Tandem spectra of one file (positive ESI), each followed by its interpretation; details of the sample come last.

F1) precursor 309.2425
Mz 145.1022 Int 22
Mz 147.1159 Int 35
Mz 151.1114 Int 100
Mz 152.9446 Int 23
Mz 153.1285 Int 22
Mz 161.1327 Int 22
Mz 165.1274 Int 58 [C11H17O+]
Mz 170.9540 Int 22
Mz 175.1473 Int 23
Mz 193.1580 Int 64 [C13H21O+]
Mz 263.2373 Int 32 [C18H31O+ (CH2O2 lost)]
Mz 291.2329 Int 82
Mz 292.2357 Int 28
Mz 307.2272 Int 32
What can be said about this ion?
Ion C19H33O3+, likely [M+H]+ of C19H32O3; structure open. (p = 0.95). RT 2.5 min.

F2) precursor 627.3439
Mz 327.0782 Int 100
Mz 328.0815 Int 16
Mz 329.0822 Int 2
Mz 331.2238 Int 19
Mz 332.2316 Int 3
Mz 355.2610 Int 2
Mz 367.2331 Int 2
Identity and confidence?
No confident match or formula. RT 2.5 min.

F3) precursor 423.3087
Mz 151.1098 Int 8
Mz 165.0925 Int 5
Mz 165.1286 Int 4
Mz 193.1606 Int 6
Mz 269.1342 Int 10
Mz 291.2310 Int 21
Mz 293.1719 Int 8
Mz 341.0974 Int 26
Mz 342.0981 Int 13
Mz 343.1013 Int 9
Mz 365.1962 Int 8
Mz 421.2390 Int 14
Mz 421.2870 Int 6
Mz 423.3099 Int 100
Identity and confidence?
Unassigned. RT 2.6 min.

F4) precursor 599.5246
Mz 147.1159 Int 19
Mz 149.1317 Int 24
Mz 161.1326 Int 22
Mz 163.1470 Int 18
Mz 165.1267 Int 18 [C11H17O+]
Mz 175.1472 Int 18
Mz 179.1427 Int 22 [C12H19O+]
Mz 245.2263 Int 73 [C18H29+]
Mz 247.2420 Int 17 [C18H31+]
Mz 263.2367 Int 100 [C18H31O+]
Mz 264.2403 Int 24
Mz 265.2517 Int 30 [C18H33O+]
Mz 281.2476 Int 38 [C18H33O2+]
Mz 283.2626 Int 25 [C18H35O2+]
What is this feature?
Best ion formula, uncertain: C36H71O6+. (p = 0.59). RT 2.7 min.
Ranked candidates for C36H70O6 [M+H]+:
- 12-hydroxy-2-(12-hydroxyoctadecanoyloxy)octadecanoic acid, CCCCCCC(O)CCCCCCCCCCC(=O)OC(CCCCCCCCCC(O)CCCCCC)C(=O)O, p=0.04
- CCCCCCC(O)CCCCCCCCCCC(=O)OC(CCCCCC)CCC(O)CCCCCCCC(=O)O (in silico), p=0.03
- CCCCCCC(CCCCCCCCCCC(=O)O)OC(=O)CCCCCCCCCCC(O)CCCCCCO (in silico), p=0.03
- none of these, p=0.90

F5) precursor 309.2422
Mz 145.1000 Int 21
Mz 147.1160 Int 56
Mz 149.1317 Int 40
Mz 151.1107 Int 100
Mz 153.1267 Int 34
Mz 161.1316 Int 36
Mz 165.1271 Int 50 [C11H17O+]
Mz 175.1481 Int 33
Mz 177.1269 Int 16 [C12H17O+]
Mz 191.1431 Int 24 [C13H19O+]
Mz 193.1580 Int 85 [C13H21O+]
Mz 263.2379 Int 21
Mz 291.2320 Int 96
Mz 307.2281 Int 16
What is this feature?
Composition C19H33O3+; not identified further. (p = 1.00). RT 3.1 min.

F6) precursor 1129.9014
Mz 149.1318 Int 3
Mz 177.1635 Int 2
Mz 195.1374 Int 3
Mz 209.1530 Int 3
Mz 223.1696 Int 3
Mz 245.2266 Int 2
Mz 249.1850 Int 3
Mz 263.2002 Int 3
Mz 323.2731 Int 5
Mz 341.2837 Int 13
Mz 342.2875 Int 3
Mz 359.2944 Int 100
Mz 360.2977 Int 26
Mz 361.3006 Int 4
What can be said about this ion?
No annotation. RT 3.1 min.

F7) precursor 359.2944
Mz 147.1152 Int 23
Mz 149.1318 Int 100
Mz 150.1350 Int 16
Mz 151.1114 Int 19
Mz 161.1311 Int 16
Mz 163.1474 Int 53
Mz 177.1273 Int 19 [C12H17O+]
Mz 177.1625 Int 20 [C13H21+]
Mz 181.1219 Int 15 [C11H17O2+]
Mz 189.1645 Int 14
Mz 195.1385 Int 30 [C12H19O2+]
Mz 203.1770 Int 15
Mz 249.1827 Int 22
Mz 359.2948 Int 49 [C24H39O2+ (precursor)]
Annotation?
Composition C24H39O2+; not identified further. Class: Steroids and steroid derivatives. (p = 1.00). RT 3.1 min.

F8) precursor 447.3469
Mz 145.0999 Int 25
Mz 147.1159 Int 16
Mz 159.1162 Int 34 [C12H15+]
Mz 161.1330 Int 18
Mz 199.1474 Int 19 [C15H19+]
Mz 211.1469 Int 22 [C16H19+]
Mz 213.1633 Int 37 [C16H21+]
Mz 227.1427 Int 26 [C16H19O+]
Mz 227.1789 Int 24 [C17H23+]
Mz 319.2399 Int 22
Mz 337.2528 Int 34
Mz 369.1238 Int 31
Mz 411.3249 Int 100 [C28H43O2+ (2 H2O lost)]
Mz 412.3307 Int 37
What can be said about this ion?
Composition C28H47O4+; not identified further. Another ion of the same compound would help confirm this. (p = 0.92). RT 3.1 min.

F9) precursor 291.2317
Mz 145.1001 Int 29
Mz 147.1156 Int 52
Mz 149.1318 Int 39
Mz 151.1116 Int 34
Mz 157.1020 Int 12
Mz 159.1171 Int 14 [C12H15+]
Mz 161.1333 Int 32
Mz 163.1479 Int 29
Mz 165.1279 Int 32 [C11H17O+]
Mz 173.1326 Int 15 [C13H17+]
Mz 175.1470 Int 21
Mz 177.1240 Int 11
Mz 221.1523 Int 10 [C14H21O2+ (C5H10 lost)]
Mz 291.2314 Int 100
Which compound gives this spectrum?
Composition C19H31O2+; not identified further. (p = 0.99). RT 3.2 min.

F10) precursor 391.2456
Mz 147.1161 Int 3
Mz 161.1325 Int 4
Mz 207.0321 Int 3
Mz 223.0632 Int 7
Mz 224.0634 Int 3
Mz 225.0428 Int 14
Mz 226.0413 Int 4
Mz 227.0411 Int 3
Mz 235.1295 Int 4 [C12H20NaO3+]
Mz 249.1456 Int 76 [C13H22NaO3+]
Mz 250.1495 Int 12
Mz 299.0615 Int 9
Mz 300.0625 Int 4
Mz 391.2460 Int 100 [C21H36NaO5+ (precursor)]
What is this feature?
Composition C21H36NaO5+; not identified further. Another ion of the same compound would help confirm this. (p = 0.96). RT 3.2 min.

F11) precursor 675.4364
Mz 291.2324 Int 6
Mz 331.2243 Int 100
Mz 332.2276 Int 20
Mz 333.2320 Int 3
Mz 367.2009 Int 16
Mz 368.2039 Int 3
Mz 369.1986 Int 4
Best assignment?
Unknown. RT 3.3 min.

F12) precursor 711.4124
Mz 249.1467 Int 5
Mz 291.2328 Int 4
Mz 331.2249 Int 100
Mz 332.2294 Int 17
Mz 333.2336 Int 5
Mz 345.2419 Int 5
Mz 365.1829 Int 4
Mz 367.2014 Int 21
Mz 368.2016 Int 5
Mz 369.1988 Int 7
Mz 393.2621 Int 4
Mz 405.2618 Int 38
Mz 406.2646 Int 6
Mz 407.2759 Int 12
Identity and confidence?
No confident match or formula. RT 3.3 min.

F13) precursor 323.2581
Mz 145.1016 Int 7
Mz 147.1166 Int 26
Mz 149.1328 Int 14
Mz 151.1113 Int 25
Mz 153.1264 Int 16
Mz 161.1317 Int 13
Mz 165.1272 Int 12 [C11H17O+]
Mz 189.1637 Int 13 [C14H21+]
Mz 207.1375 Int 6 [C13H19O2+]
Mz 207.1742 Int 100 [C14H23O+]
Mz 208.1783 Int 14
Mz 277.2529 Int 9 [C19H33O+ (CH2O2 lost)]
Mz 305.2479 Int 21 [C20H33O2+ (H2O lost)]
Mz 323.2598 Int 7 [C20H35O3+ (precursor)]
Annotation?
Composition C20H35O3+; not identified further. (p = 1.00). RT 3.5 min.

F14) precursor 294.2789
Mz 147.1161 Int 94
Mz 149.1320 Int 62
Mz 151.1102 Int 33
Mz 151.1470 Int 25 [C11H19+]
Mz 161.1319 Int 100
Mz 163.1479 Int 23
Mz 165.1646 Int 19
Mz 175.1465 Int 51
Mz 177.1633 Int 24 [C13H21+]
Mz 189.1642 Int 24
Mz 203.1802 Int 23
Mz 259.2430 Int 55
Mz 277.2534 Int 68 [C19H33O+ (NH3 lost)]
Mz 294.2800 Int 32 [C19H36NO+ (precursor)]
Best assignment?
Composition C19H36NO+; not identified further. (p = 0.99). RT 3.6 min.

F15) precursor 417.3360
Mz 147.1153 Int 53
Mz 149.1312 Int 41
Mz 161.1319 Int 52
Mz 163.1475 Int 40
Mz 175.1474 Int 51
Mz 181.1222 Int 22 [C11H17O2+]
Mz 189.1629 Int 28 [C14H21+]
Mz 195.1380 Int 32 [C12H19O2+]
Mz 201.1632 Int 39 [C15H21+]
Mz 215.1788 Int 40 [C16H23+]
Mz 275.2007 Int 30 [C18H27O2+]
Mz 357.2773 Int 100 [C24H37O2+ (C3H8O lost)]
Mz 358.2833 Int 30
Mz 399.3262 Int 52 [C27H43O2+ (H2O lost)]
What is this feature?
Composition C27H45O3+; not identified further. Class: Steroids and steroid derivatives. (p = 1.00). RT 3.7 min.
Ranked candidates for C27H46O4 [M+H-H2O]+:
- CC(C)OC(=O)CCC(C)C1CCC2C3CC(O)C4CC(O)CCC4(C)C3CCC12C (in silico), p=0.12
- CC(C)OC(=O)CCC(C)C1CCC2C3C(O)CC4CC(O)CCC4(C)C3CCC12C, p=0.12
- CC(C)OC1CC2CC(O)CCC2(C)C2CCC3(C)C(C(C)CCC(=O)O)CCC3C12, p=0.06
- none of these, p=0.70

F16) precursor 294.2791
Mz 147.1159 Int 100
Mz 149.1319 Int 47
Mz 151.1104 Int 30
Mz 151.1485 Int 14 [C11H19+]
Mz 161.1318 Int 74
Mz 163.1478 Int 35
Mz 175.1488 Int 49
Mz 189.1645 Int 24
Mz 245.2260 Int 42 [C18H29+ (CH7NO lost)]
Mz 259.2415 Int 24 [C19H31+ (H2O + NH3 lost)]
Mz 263.2356 Int 15 [C18H31O+ (CH5N lost)]
Mz 266.9983 Int 16
Mz 277.2532 Int 25 [C19H33O+ (NH3 lost)]
Mz 283.0327 Int 15
Which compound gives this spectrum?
Composition C19H36NO+; not identified further. (p = 0.99). RT 4.0 min.

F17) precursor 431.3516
Mz 147.1158 Int 74
Mz 149.1321 Int 54
Mz 159.1166 Int 38 [C12H15+]
Mz 161.1323 Int 80
Mz 163.1111 Int 33 [C11H15O+]
Mz 163.1478 Int 54
Mz 175.1480 Int 66
Mz 187.1473 Int 37 [C14H19+]
Mz 189.1633 Int 32 [C14H21+]
Mz 201.1632 Int 51 [C15H21+]
Mz 215.1795 Int 71 [C16H23+]
Mz 249.1470 Int 70
Mz 339.2691 Int 31
Mz 413.3415 Int 100 [C28H45O2+ (H2O lost)]
What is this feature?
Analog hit: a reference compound | COC(=O)CCC(C)C1CCC2C3C(O)CC4CC(O)CCC4(C)C3CCC12C | [M+H-H2O]+ | delta +42.0470 | +C3H6. Ion formula C28H47O3+. The link is tentative. RT 4.2 min.

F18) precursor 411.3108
Mz 145.0994 Int 10
Mz 147.1168 Int 21
Mz 149.1320 Int 65
Mz 153.1268 Int 16
Mz 163.1476 Int 92
Mz 164.1516 Int 12
Mz 167.1424 Int 32 [C11H19O+]
Mz 173.1318 Int 87 [C13H17+]
Mz 174.1346 Int 15
Mz 181.1588 Int 13 [C12H21O+]
Mz 191.1424 Int 19 [C13H19O+]
Mz 192.1462 Int 10
Mz 209.1532 Int 100 [C13H21O2+]
Mz 409.2964 Int 9
Best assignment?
Ion C24H43O5+, likely [M+H]+ of C24H42O5; structure open. Class: Fatty Acyls. (p = 0.93). RT 4.3 min.

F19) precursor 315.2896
Mz 149.1317 Int 100
Mz 150.1359 Int 16
Mz 153.1271 Int 41
Mz 163.1474 Int 47
Mz 164.1503 Int 10
Mz 167.1427 Int 29 [C11H19O+]
Mz 177.1630 Int 17
Mz 205.1943 Int 42
Mz 219.2122 Int 25
Mz 223.2057 Int 16
Mz 225.0430 Int 14
Mz 237.2203 Int 12 [C16H29O+ (C3H10O2 lost)]
Mz 247.2422 Int 27 [C18H31+ (CH8O3 lost)]
Mz 265.2519 Int 14 [C18H33O+ (CH6O2 lost)]
What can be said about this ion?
Ion C19H39O3+, likely [M+H]+ of C19H38O3; structure open. Class: Fatty Acyls. (p = 0.98). RT 4.4 min.

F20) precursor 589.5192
Mz 147.1164 Int 31
Mz 149.1322 Int 30
Mz 161.1320 Int 30
Mz 165.1265 Int 19 [C11H17O+]
Mz 175.1480 Int 23
Mz 225.1096 Int 35
Mz 259.2421 Int 37 [C19H31+]
Mz 277.2526 Int 47 [C19H33O+]
Mz 291.2309 Int 27
Mz 331.2256 Int 25
Mz 515.3340 Int 17
Mz 557.3816 Int 23
Mz 571.5069 Int 20 [C38H67O3+ (H2O lost)]
Mz 589.5197 Int 100 [C38H69O4+ (precursor)]
Identity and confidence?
Composition C38H69O4+; not identified further. Class: Fatty Acyls. (p = 0.98). RT 4.4 min.

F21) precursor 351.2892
Mz 147.1161 Int 36
Mz 149.1315 Int 23
Mz 151.1113 Int 44
Mz 153.1264 Int 14
Mz 161.1326 Int 17
Mz 165.1266 Int 23 [C11H17O+]
Mz 175.1479 Int 33
Mz 177.1265 Int 11 [C12H17O+]
Mz 193.1581 Int 98 [C13H21O+]
Mz 194.1619 Int 17
Mz 263.2365 Int 31 [C18H31O+ (C4H8O2 lost)]
Mz 273.2213 Int 13 [C19H29O+ (C3H10O2 lost)]
Mz 291.2316 Int 100
Mz 292.2368 Int 26
What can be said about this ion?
Ion C22H39O3+, likely [M+H]+ of C22H38O3; structure open. (p = 0.93). RT 4.5 min.

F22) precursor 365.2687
Mz 151.1114 Int 8
Mz 165.0908 Int 67 [C10H13O2+]
Mz 166.0931 Int 6
Mz 177.1273 Int 5 [C12H17O+]
Mz 179.1422 Int 5 [C12H19O+]
Mz 193.1224 Int 6 [C12H17O2+]
Mz 205.1581 Int 3
Mz 207.1376 Int 100 [C13H19O2+]
Mz 208.1409 Int 15
Mz 277.2158 Int 13 [C18H29O2+ (C4H8O2 lost)]
Mz 278.2207 Int 3
Mz 291.2315 Int 3
Mz 305.2115 Int 18 [C19H29O3+ (C3H8O lost)]
Mz 306.2140 Int 4
Best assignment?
Ion C22H37O4+, likely [M+H]+ of C22H36O4; structure open. (p = 0.93). RT 4.6 min.

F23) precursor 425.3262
Mz 147.1161 Int 22
Mz 149.0958 Int 9 [C10H13O+]
Mz 149.1322 Int 37
Mz 153.1269 Int 14
Mz 161.1319 Int 9
Mz 163.1473 Int 100
Mz 164.1513 Int 21
Mz 173.1323 Int 70 [C13H17+]
Mz 174.1354 Int 10
Mz 181.1583 Int 37 [C12H21O+]
Mz 191.1431 Int 26 [C13H19O+]
Mz 209.1534 Int 73 [C13H21O2+]
Mz 210.1564 Int 10
Mz 289.2152 Int 8
What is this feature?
Composition C25H45O5+; not identified further. (p = 0.99). RT 4.6 min.

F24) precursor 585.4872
Mz 145.1004 Int 11
Mz 147.1161 Int 22
Mz 149.1322 Int 17
Mz 161.1314 Int 20
Mz 163.1475 Int 11
Mz 175.1469 Int 16
Mz 187.1483 Int 9 [C14H19+]
Mz 189.1633 Int 11 [C14H21+]
Mz 291.2321 Int 70
Mz 292.2350 Int 14
Mz 331.2627 Int 10 [C22H35O2+]
Mz 567.4729 Int 11
Mz 583.4717 Int 9
Mz 585.4871 Int 100 [C38H65O4+ (precursor)]
Which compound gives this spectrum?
Composition C38H65O4+; not identified further. Class: Fatty Acyls. (p = 0.98). RT 4.6 min.

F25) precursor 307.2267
Mz 145.1010 Int 8
Mz 147.1163 Int 18
Mz 149.0959 Int 18 [C10H13O+]
Mz 149.1321 Int 12
Mz 151.1111 Int 100
Mz 161.1337 Int 9
Mz 163.1102 Int 11
Mz 165.1266 Int 29 [C11H17O+]
Mz 173.1341 Int 11
Mz 177.1269 Int 13 [C12H17O+]
Mz 191.1427 Int 8 [C13H19O+]
Mz 289.2154 Int 11 [C19H29O2+ (H2O lost)]
Mz 291.2283 Int 7
Mz 307.2275 Int 59 [C19H31O3+ (precursor)]
What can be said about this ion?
Composition C19H31O3+; not identified further. (p = 1.00). RT 4.8 min.

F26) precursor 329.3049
Mz 147.1167 Int 15
Mz 149.1316 Int 100
Mz 150.1370 Int 11
Mz 151.1455 Int 10
Mz 153.1267 Int 35
Mz 163.1482 Int 51
Mz 164.1513 Int 11
Mz 167.1436 Int 21 [C11H19O+]
Mz 177.1644 Int 23 [C13H21+]
Mz 181.1592 Int 12
Mz 195.1765 Int 12
Mz 219.2103 Int 79
Mz 220.2112 Int 11
Mz 237.2216 Int 40
Annotation?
Ion C20H41O3+, likely [M+H]+ of C20H40O3; structure open. Class: Fatty Acyls. (p = 0.98). RT 4.8 min.

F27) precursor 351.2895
Mz 147.1166 Int 15
Mz 149.1319 Int 18
Mz 151.1111 Int 32
Mz 153.1271 Int 9
Mz 161.1321 Int 12
Mz 163.1487 Int 7
Mz 165.1270 Int 15 [C11H17O+]
Mz 175.1477 Int 22
Mz 193.1591 Int 100 [C13H21O+]
Mz 194.1625 Int 12
Mz 263.2364 Int 14 [C18H31O+ (C4H8O2 lost)]
Mz 273.2220 Int 7 [C19H29O+ (C3H10O2 lost)]
Mz 291.2322 Int 66
Mz 292.2360 Int 15
Which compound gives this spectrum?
Ion C22H39O3+, likely [M+H]+ of C22H38O3; structure open. (p = 0.93). RT 4.9 min.

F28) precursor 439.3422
Mz 145.1010 Int 10
Mz 147.1165 Int 18
Mz 149.1323 Int 34
Mz 153.1271 Int 26
Mz 163.1475 Int 80
Mz 164.1514 Int 13
Mz 167.1432 Int 8 [C11H19O+]
Mz 173.1320 Int 71 [C13H17+]
Mz 174.1355 Int 13
Mz 177.1629 Int 12 [C13H21+]
Mz 191.1431 Int 24 [C13H19O+]
Mz 195.1742 Int 28 [C13H23O+]
Mz 209.1528 Int 100 [C13H21O2+]
Mz 210.1564 Int 15
Which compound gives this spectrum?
Ion C26H47O5+, likely [M+H]+ of C26H46O5; structure open. Class: Fatty Acyls. (p = 0.95). RT 4.9 min.

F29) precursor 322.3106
Mz 149.1322 Int 9
Mz 154.1232 Int 9 [C9H16NO+]
Mz 156.1377 Int 33 [C9H18NO+]
Mz 168.1379 Int 9 [C10H18NO+]
Mz 170.1537 Int 23 [C10H20NO+]
Mz 182.1542 Int 7 [C11H20NO+]
Mz 184.1688 Int 17 [C11H22NO+]
Mz 198.1845 Int 13 [C12H24NO+]
Mz 212.2006 Int 13 [C13H26NO+]
Mz 226.2170 Int 10 [C14H28NO+ (C7H12 lost)]
Mz 240.2321 Int 10 [C15H30NO+ (C6H10 lost)]
Mz 247.2422 Int 6 [C18H31+ (C3H9NO lost)]
Mz 254.2486 Int 6 [C16H32NO+ (C5H8 lost)]
Mz 322.3109 Int 100 [C21H40NO+ (precursor)]
Identity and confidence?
Composition C21H40NO+; not identified further. (p = 0.99). RT 5.0 min.

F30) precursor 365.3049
Mz 147.1163 Int 31
Mz 149.1315 Int 26
Mz 151.1108 Int 78
Mz 153.1263 Int 16
Mz 156.1380 Int 19
Mz 161.1320 Int 26
Mz 165.1267 Int 38 [C11H17O+]
Mz 170.1540 Int 17
Mz 175.1477 Int 29
Mz 184.1685 Int 17
Mz 193.1584 Int 68 [C13H21O+]
Mz 263.2370 Int 28 [C18H31O+]
Mz 291.2320 Int 100
Mz 292.2354 Int 21
What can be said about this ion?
Ion C23H41O3+, likely [M+H]+ of C23H40O3; structure open. (p = 0.96). RT 5.3 min.

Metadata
MS platform: maXis
Study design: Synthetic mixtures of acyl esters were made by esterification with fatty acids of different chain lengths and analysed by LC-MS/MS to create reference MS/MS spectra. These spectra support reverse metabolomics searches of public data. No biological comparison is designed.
Run type: standard
Material: synthetic acyl ester mixture with fatty acid C19:2
Method: LC-MS/MS, maXis Q-ToF, positive mode
Study: Synthetic mixtures of acyl esters
